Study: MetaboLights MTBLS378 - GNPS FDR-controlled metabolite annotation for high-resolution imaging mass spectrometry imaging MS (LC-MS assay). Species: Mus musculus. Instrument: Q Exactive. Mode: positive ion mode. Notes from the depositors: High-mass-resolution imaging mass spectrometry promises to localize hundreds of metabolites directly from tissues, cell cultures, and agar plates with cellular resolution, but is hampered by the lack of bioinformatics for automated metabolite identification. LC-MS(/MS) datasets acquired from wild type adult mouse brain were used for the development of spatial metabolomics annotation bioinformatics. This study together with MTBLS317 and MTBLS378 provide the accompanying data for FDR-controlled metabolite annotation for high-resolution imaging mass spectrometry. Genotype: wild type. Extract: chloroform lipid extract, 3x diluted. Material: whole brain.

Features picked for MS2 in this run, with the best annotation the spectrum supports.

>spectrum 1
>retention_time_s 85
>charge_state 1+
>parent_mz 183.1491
57.0709|4.6% [C4H9+]
72.0815|100.0% [C4H10N+]
72.9379|2.8%
98.9846|5.1%
100.0762|8.1% [C5H10NO+ (loss of C5H9N)]
113.9640|52.1%
127.0159|4.4%
131.9743|10.7%
141.9586|28.3%
154.9904|2.6%
155.0474|2.9%
156.1384|19.5% [C9H18NO+ (loss of HCN)]
159.9691|16.6%
183.1495|3.3% [C10H19N2O+ precursor]
Assignment: C10H19N2O+; most likely C10H18N2O as [M+H]+. No structure assigned. (p = 0.95)

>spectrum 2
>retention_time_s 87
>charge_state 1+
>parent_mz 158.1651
58.0660|4.8% [C3H8N+]
70.0659|44.0% [C4H8N+ (loss of C4H12N2)]
72.0815|61.6% [C4H10N+ (loss of C4H10N2)]
84.0814|50.2% [C5H10N+ (loss of C3H10N2)]
86.0971|3.6%
89.1079|100.0% [C4H13N2+ (loss of C4H7N)]
98.0969|12.0% [C6H12N+ (loss of C2H8N2)]
102.0919|6.7%
110.0968|3.9%
115.1233|15.4% [C6H15N2+ (loss of C2H5N)]
141.1390|4.7% [C8H17N2+ (loss of NH3)]
158.1656|19.3% [C8H20N3+ precursor]
Assignment: C8H20N3+; most likely C8H19N3 as [M+H]+. No structure assigned. (p = 0.96).
Structure candidates for C8H19N3 [M+H]+, most likely first: 0.15 NCC=CCNCCCCN (in silico) | 0.03 CNCCCNCC=CCN (in silico) | 0.82 not listed

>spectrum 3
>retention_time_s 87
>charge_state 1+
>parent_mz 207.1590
59.0501|5.7% [C3H7O+]
71.8814|30.1%
73.0289|6.3% [C3H5O2+]
73.0655|100.0% [C4H9O+]
89.0599|16.5% [C4H9O2+]
154.9604|5.0%
Assignment: C10H23O4+; most likely C10H22O4 as [M+H]+. No structure assigned. (p = 0.94).
Structure candidates for C10H22O4 [M+H]+, most likely first: 0.23 COCC(C)OCC(C)OCC(C)O | 0.05 3-[3-(3-methoxypropoxy)propoxy]propan-1-ol, COCCCOCCCOCCCO | 0.03 1-[1-(2-methoxypropoxy)propan-2-yloxy]propan-2-ol, COC(C)COCC(C)OCC(C)O | 0.69 not listed

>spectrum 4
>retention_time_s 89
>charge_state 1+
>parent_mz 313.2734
87.0453|7.8%
87.0809|11.5% [C5H11O+]
178.0163|6.2%
201.0570|6.6%
217.1961|7.6% [C16H25+ (loss of C3H12O3)]
235.2052|8.1% [C16H27O+ (loss of C3H10O2)]
271.2273|100.0% [C16H31O3+ (loss of C3H6)]
313.2749|39.8% [C19H37O3+ precursor]
Assignment: Composition C19H37O3+; not identified further. (p = 0.96)

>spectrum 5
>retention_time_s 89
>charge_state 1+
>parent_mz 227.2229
71.8832|7.1%
71.8866|4.7%
84.0815|52.3% [C5H10N+]
96.0812|2.7%
100.1127|4.6% [C6H14N+]
109.1023|4.1%
127.1231|88.0% [C7H15N2+]
139.1230|47.8% [C8H15N2+ (loss of C4H12N2)]
141.1389|15.7% [C8H17N2+ (loss of C4H10N2)]
143.1546|19.2% [C8H19N2+ (loss of C4H8N2)]
153.1393|10.1% [C9H17N2+ (loss of C3H10N2)]
191.1436|3.1%
198.1975|3.8%
227.2231|100.0% [C12H27N4+ precursor]
Assignment: C12H27N4+; most likely C12H26N4 as [M+H]+. No structure assigned. (p = 0.95).
Structure candidates for C12H26N4 [M+H]+, most likely first: 0.28 1,5,9,13-tetrazacyclohexadec-13-ene, C1=NCCCNCCCNCCCNCC1 | 0.06 2-[4-(1,3-diazinan-2-yl)butyl]-1,3-diazinane, C1CNC(CCCCC2NCCCN2)NC1 | 0.05 1,4,8,11-tetrazabicyclo[6.6.2]hexadecane, C1CNCCN2CCCNCCN(C1)CC2 | 0.03 1-[4-(1,3-diazinan-2-yl)butyl]-1,3-diazinane, C1CNC(CCCCN2CCCNC2)NC1 | 0.58 not listed

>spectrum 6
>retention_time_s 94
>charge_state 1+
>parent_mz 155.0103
52.0318|2.9%
55.9351|4.9%
57.0344|4.2% [C3H5O+ (loss of H3PO4)]
71.9261|7.2%
71.9297|11.5%
90.9488|4.6%
98.9847|100.0% [H4O4P+ (loss of C3H4O)]
109.0653|4.4%
109.1018|4.8%
113.0592|3.6%
128.9511|7.4%
155.0103|34.2% [C3H8O5P+ precursor]
Assignment: Composition C3H8O5P+; not identified further. (p = 0.99).
Structure candidates for C3H9O6P [M+H-H2O]+, most likely first: 0.30 Glycerol 3-phosphate, O=P(O)(O)OCC(O)CO | 0.70 not listed

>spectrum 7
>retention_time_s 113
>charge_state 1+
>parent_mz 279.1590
50.9679|2.8%
57.0708|14.2% [C4H9+]
78.8943|3.2%
149.0233|100.0% [C8H5O3+]
180.9944|4.3%
257.2596|5.2%
Assignment: C16H23O4+; most likely C16H22O4 as [M+H]+. No structure assigned. Likely class: Benzene and substituted derivatives. (p = 0.98).
Structure candidates for C16H22O4 [M+H]+, most likely first: 0.30 Dibutyl phthalate, CCCCOC(=O)c1ccccc1C(=O)OCCCC | 0.15 Diisobutyl phthalate, CC(C)COC(=O)c1ccccc1C(=O)OCC(C)C | 0.06 MEHP, CCCCC(CC)COC(=O)c1ccccc1C(=O)O | 0.49 not listed

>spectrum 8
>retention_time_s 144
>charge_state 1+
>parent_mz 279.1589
57.0706|16.5% [C4H9+]
71.9915|2.7%
108.8572|2.8%
109.1506|2.9%
149.0235|100.0% [C8H5O3+]
158.9093|3.3%
184.1140|3.2%
239.2622|3.6%
Assignment: C16H23O4+; most likely C16H22O4 as [M+H]+. No structure assigned. (p = 0.94).
Structure candidates for C16H22O4 [M+H]+, most likely first: 0.30 Dibutyl phthalate, CCCCOC(=O)c1ccccc1C(=O)OCCCC | 0.12 Diisobutyl phthalate, CC(C)COC(=O)c1ccccc1C(=O)OCC(C)C | 0.06 MEHP, CCCCC(CC)COC(=O)c1ccccc1C(=O)O | 0.52 not listed

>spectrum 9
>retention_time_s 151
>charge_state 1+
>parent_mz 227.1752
81.0706|2.3% [C6H9+]
84.0815|3.7% [C5H10N+]
85.0658|2.5% [C5H9O+]
95.0859|3.1% [C7H11+]
100.1123|32.9% [C6H14N+]
109.1021|2.0% [C8H13+]
113.9636|3.5%
121.1016|2.3% [C9H13+]
127.1231|4.7% [C7H15N2+]
139.1228|3.7% [C8H15N2+ (loss of C4H8O2)]
182.9352|2.0%
191.1058|2.0%
209.1669|22.5%
227.1757|100.0% [C12H23N2O2+ precursor]
Assignment: Composition C12H23N2O2+; not identified further. (p = 0.99)

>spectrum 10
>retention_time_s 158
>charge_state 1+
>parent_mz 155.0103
57.0345|3.3%
60.9691|3.0%
78.9647|3.4%
98.9846|100.0% [H4O4P+ (loss of C3H4O)]
109.1017|4.1%
114.0917|3.5%
128.9508|6.4%
155.0103|37.9% [C3H8O5P+ precursor]
Assignment: Composition C3H8O5P+; not identified further. (p = 0.99).
Structure candidates for C3H9O6P [M+H-H2O]+, most likely first: 0.30 Glycerol 3-phosphate, O=P(O)(O)OCC(O)CO | 0.70 not listed

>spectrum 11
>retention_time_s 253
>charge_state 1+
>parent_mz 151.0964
89.0603|100.0% [C4H9O2+ (loss of C2H6O2)]
93.0707|10.3%
128.0195|28.1%
149.0789|4.3%
Assignment: C6H15O4+; most likely C6H14O4 as [M+H]+. No structure assigned. Likely class: Organooxygen compounds. (p = 0.91).
Structure candidates for C6H14O4 [M+H]+, most likely first: 0.41 Triethylene glycol, OCCOCCOCCO | 0.59 not listed

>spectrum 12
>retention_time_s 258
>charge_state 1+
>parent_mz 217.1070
89.0603|5.5% [C4H9O2+]
111.0445|22.8% [C6H7O2+]
119.1429|2.2%
124.1500|2.3%
129.0548|6.0% [C6H9O3+ (loss of C4H8O2)]
138.1455|2.5%
155.0704|39.1% [C8H11O3+ (loss of C2H6O2)]
159.8355|2.4%
173.0808|79.4% [C8H13O4+ (loss of C2H4O)]
199.0965|11.9% [C10H15O4+ (loss of H2O)]
217.1068|100.0% [C10H17O5+ precursor]
Assignment: Composition C10H17O5+; not identified further. Another ion of the same compound would help confirm this. (p = 0.98)

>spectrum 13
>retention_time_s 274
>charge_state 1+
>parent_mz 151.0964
89.0603|100.0% [C4H9O2+ (loss of C2H6O2)]
93.0705|10.2%
107.0698|4.7% [C4H11O3+ (loss of C2H4O)]
128.0196|23.8%
Assignment: C6H15O4+; most likely C6H14O4 as [M+H]+. No structure assigned. (p = 0.91).
Structure candidates for C6H14O4 [M+H]+, most likely first: 0.41 Triethylene glycol, OCCOCCOCCO | 0.59 not listed

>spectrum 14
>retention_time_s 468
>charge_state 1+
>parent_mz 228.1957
54.8926|8.9%
83.0862|21.8% [C6H11+]
95.0862|24.5% [C7H11+]
97.1017|17.3% [C7H13+]
101.1162|9.0%
107.0862|12.6% [C8H11+]
109.1018|39.9% [C8H13+]
119.0864|13.5% [C9H11+]
151.1485|14.8% [C11H19+ (loss of C2H7NO2)]
175.1481|100.0% [C13H19+ (loss of 2 H2O + NH3)]
176.7906|11.0%
193.1593|68.3% [C13H21O+ (loss of H2O + NH3)]
211.1703|15.3%
228.1967|33.7% [C13H26NO2+ precursor]
Assignment: Composition C13H26NO2+; not identified further. (p = 1.00)

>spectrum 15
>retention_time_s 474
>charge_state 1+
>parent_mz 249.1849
59.0501|8.5% [C3H7O+]
75.9574|5.5%
99.0446|89.5% [C5H7O2+]
117.0551|7.5%
161.0961|82.2% [C11H13O+ (loss of C5H12O)]
176.1201|27.8% [C12H16O+•]
183.1956|6.1%
193.1238|6.7%
194.2448|5.6%
198.8225|5.9%
249.1841|100.0% [C16H25O2+ precursor]
Assignment: Composition C16H25O2+; not identified further. (p = 0.97)

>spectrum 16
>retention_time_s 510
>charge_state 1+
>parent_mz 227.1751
72.9216|2.6%
72.9251|3.5%
95.0862|5.2% [C7H11+]
100.1126|33.7% [C6H14N+]
109.1014|3.0% [C8H13+]
114.9629|2.7%
121.1014|3.6% [C9H13+]
135.1169|2.4% [C10H15+ (loss of C2H8N2O2)]
149.1321|2.5% [C11H17+ (loss of CH6N2O2)]
185.7737|2.8%
191.1060|3.6%
191.1800|5.6%
209.1671|20.7%
227.1761|100.0% [C12H23N2O2+ precursor]
Assignment: Composition C12H23N2O2+; not identified further. (p = 0.94)

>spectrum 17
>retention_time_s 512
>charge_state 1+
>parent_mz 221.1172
57.0707|2.6% [C4H9+]
59.0501|5.3% [C3H7O+]
87.0446|3.6% [C4H7O2+]
95.9545|2.2%
161.0961|40.2% [C11H13O+ (loss of C2H4O2)]
165.0546|29.1% [C9H9O3+ (loss of C4H8)]
175.1126|5.8% [C12H15O+ (loss of CH2O2)]
179.1070|17.3% [C11H15O2+ (loss of C2H2O)]
203.1076|15.7% [C13H15O2+ (loss of H2O)]
221.1174|100.0% [C13H17O3+ precursor]
Assignment: Composition C13H17O3+; not identified further. (p = 1.00)

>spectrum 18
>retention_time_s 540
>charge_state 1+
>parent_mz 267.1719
81.9725|2.0%
98.9847|100.0% [H4O4P+]
99.0446|4.9%
155.0470|33.0% [C4H12O4P+]
211.1095|18.2% [C8H20O4P+ (loss of C4H8)]
Assignment: C12H27O4P, seen as [M+H]+; assigned to Tributyl phosphate, CCCCOP(=O)(OCCCC)OCCCC. (p = 0.92).
Structure candidates for C12H27O4P [M+H]+, most likely first: 0.92 Tributyl phosphate, CCCCOP(=O)(OCCCC)OCCCC | 0.08 not listed

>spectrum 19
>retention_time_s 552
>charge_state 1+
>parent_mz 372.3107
60.0815|1.9% [C3H10N+]
85.0291|10.7% [C4H5O2+]
285.0099|1.8%
313.2375|9.4% [C18H33O4+ (loss of C3H9N)]
372.3105|100.0% [C21H42NO4+ precursor]
Assignment: Composition C21H42NO4+; not identified further. (p = 1.00)

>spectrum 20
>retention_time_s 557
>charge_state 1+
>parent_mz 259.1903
56.0190|4.0%
101.0605|7.9% [C5H9O2+]
111.0443|54.2% [C6H7O2+]
129.0547|100.0% [C6H9O3+]
147.0654|33.7% [C6H11O4+]
185.1174|72.5% [C10H17O3+ (loss of C4H10O)]
203.1283|7.2% [C10H19O4+ (loss of C4H8)]
217.7534|6.0%
249.2367|6.4%
Assignment: dibutyladipate, C14H26O4, [M+H]+, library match (level 2). SMILES CCCCOC(=O)CCCCC(=O)OCCCC

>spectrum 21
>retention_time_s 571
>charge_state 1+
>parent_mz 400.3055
57.0704|2.1%
133.0860|3.4%
165.0914|5.0% [C10H13O2+]
204.0273|2.3%
209.1179|3.0%
271.1541|100.0% [C14H23O5+]
302.9324|2.9%
383.2776|20.0% [C22H39O5+ (loss of NH3)]
Assignment: Composition C22H42NO5+; not identified further. (p = 1.00)

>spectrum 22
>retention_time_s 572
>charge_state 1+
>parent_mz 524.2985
55.0325|5.2%
88.0399|24.9% [C3H6NO2+]
106.0504|33.2% [C3H8NO3+]
184.0740|13.4%
206.1067|6.2%
265.2525|13.4% [C18H33O+]
339.2889|100.0% [C21H39O3+]
419.2611|10.8%
510.8584|5.8%
Assignment: [M+H]+ of LPS 18:1, C24H46NO9P. (p = 0.94)

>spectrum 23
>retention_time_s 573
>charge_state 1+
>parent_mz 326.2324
193.1225|4.5% [C12H17O2+]
221.1172|19.5%
225.1490|5.4% [C13H21O3+]
245.0781|4.7%
253.1435|100.0% [C14H21O4+ (loss of C4H11N)]
309.2072|18.5% [C18H29O4+ (loss of NH3)]
Assignment: Composition C18H32NO4+; not identified further. (p = 0.99)

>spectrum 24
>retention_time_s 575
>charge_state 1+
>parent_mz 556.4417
57.0707|5.7% [C4H9+]
72.0474|6.0%
85.1019|6.8% [C6H13+]
89.0603|77.8% [C4H9O2+]
133.0860|100.0% [C6H13O3+]
177.1124|44.3% [C8H17O4+]
184.0739|36.6%
257.2487|11.4% [C16H33O2+]
301.2735|13.0% [C18H37O3+]
301.9422|7.4%
365.1949|7.2%
371.2299|24.4%
409.7585|7.1%
539.4152|37.0% [C28H59O9+ (loss of NH3)]
Assignment: Ion C28H62NO9+; neutral C28H58O9, RDBE 0; structure open.

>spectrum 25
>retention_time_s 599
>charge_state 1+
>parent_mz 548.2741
120.9668|7.2%
145.9981|2.1%
164.0083|45.6% [C2H8NNaO4P+]
184.0740|8.1%
185.0773|2.2%
186.0788|2.8%
385.2738|7.1% [C25H37O3+]
407.2558|21.0%
487.2143|2.2%
505.2328|100.0% [C25H39NaO7P+ (loss of C2H5N)]
548.2748|65.6% [C27H44NNaO7P+ precursor]
Assignment: Composition C27H44NNaO7P+; not identified further. (p = 0.98)

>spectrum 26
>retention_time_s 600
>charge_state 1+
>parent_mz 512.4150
89.0603|25.7% [C4H9O2+]
133.0860|43.4% [C6H13O3+]
177.1123|16.1% [C8H17O4+]
184.0739|9.9%
221.1387|3.8%
239.1505|4.8%
283.1755|3.2%
327.2014|100.0% [C14H31O8+]
327.2391|4.3%
409.2439|2.2%
448.4051|2.5%
512.4171|4.5% [C26H58NO8+ precursor]
Assignment: C26H58NO8+; most likely C26H54O8 as [M+NH4]+. No structure assigned. Likely class: Organooxygen compounds. (p = 0.95).
Structure candidates for C26H54O8 [M+NH4]+, most likely first: 0.14 Dodecylheptaglycol, CCCCCCCCCCCCOCCOCCOCCOCCOCCOCCOCCO | 0.07 CCCCCCCCCCC(C)OCCOCCOCCOCCOCCOCCOCCO (in silico) | 0.06 CCCCCCCC(CCCC)OCCOCCOCCOCCOCCOCCOCCO | 0.73 not listed

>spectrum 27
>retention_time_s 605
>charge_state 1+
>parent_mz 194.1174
58.0659|4.4% [C3H8N+]
62.0487|1.1%
73.0294|1.1% [C3H5O2+]
135.0439|10.5% [C8H7O2+ (loss of C3H9N)]
194.1177|100.0% [C11H16NO2+ precursor]
Assignment: C11H16NO2+; most likely C11H15NO2 as [M+H]+. No structure assigned. (p = 0.90).
Structure candidates for C11H15NO2 [M+H]+, most likely first: 0.35 1,3-Benzodioxolylbutanamine, CCC(N)Cc1ccc2c(c1)OCO2 | 0.05 3-[[ethyl(methyl)amino]methyl]benzoic acid, CCN(C)Cc1cccc(C(=O)O)c1 | 0.60 not listed

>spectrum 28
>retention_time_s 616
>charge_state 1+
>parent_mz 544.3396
104.1074|100.0% [C5H14NO+]
184.0734|91.2%
258.1105|2.1%
526.3295|16.7% [C28H49NO6P+ (loss of H2O)]
544.3399|97.3% [C28H51NO7P+ precursor]
Assignment: Level 3: LPC 20:4 | C28H50NO7P | [M+H]+.

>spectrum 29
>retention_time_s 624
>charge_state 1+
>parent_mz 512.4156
51.0727|3.3%
89.0604|26.4% [C4H9O2+]
133.0861|63.3% [C6H13O3+]
177.1129|25.6% [C8H17O4+]
184.0735|14.2%
221.1400|4.0%
239.1506|4.0%
267.2500|3.6%
283.1758|4.9% [C12H27O7+]
327.2016|100.0% [C14H31O8+]
364.7802|4.5%
388.9044|4.0%
468.1969|4.1%
495.3864|7.7%
Assignment: C26H58NO8+; most likely C26H54O8 as [M+NH4]+. No structure assigned. (p = 0.96).
Structure candidates for C26H54O8 [M+NH4]+, most likely first: 0.14 Dodecylheptaglycol, CCCCCCCCCCCCOCCOCCOCCOCCOCCOCCOCCO | 0.07 CCCCCCCCCCC(C)OCCOCCOCCOCCOCCOCCOCCO (in silico) | 0.06 CCCCCCCC(CCCC)OCCOCCOCCOCCOCCOCCOCCO | 0.73 not listed

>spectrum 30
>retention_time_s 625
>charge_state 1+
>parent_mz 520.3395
104.1075|83.6% [C5H14NO+]
184.0734|98.7%
264.2691|6.0% [C18H34N+]
502.3287|15.4% [C26H49NO6P+ (loss of H2O)]
502.4944|9.2%
520.3403|100.0% [C26H51NO7P+ precursor]
Assignment: Fragments are those of a lysophosphatidylcholine. Mass fits LPC 18:2, C26H50NO7P, as [M+H]+.
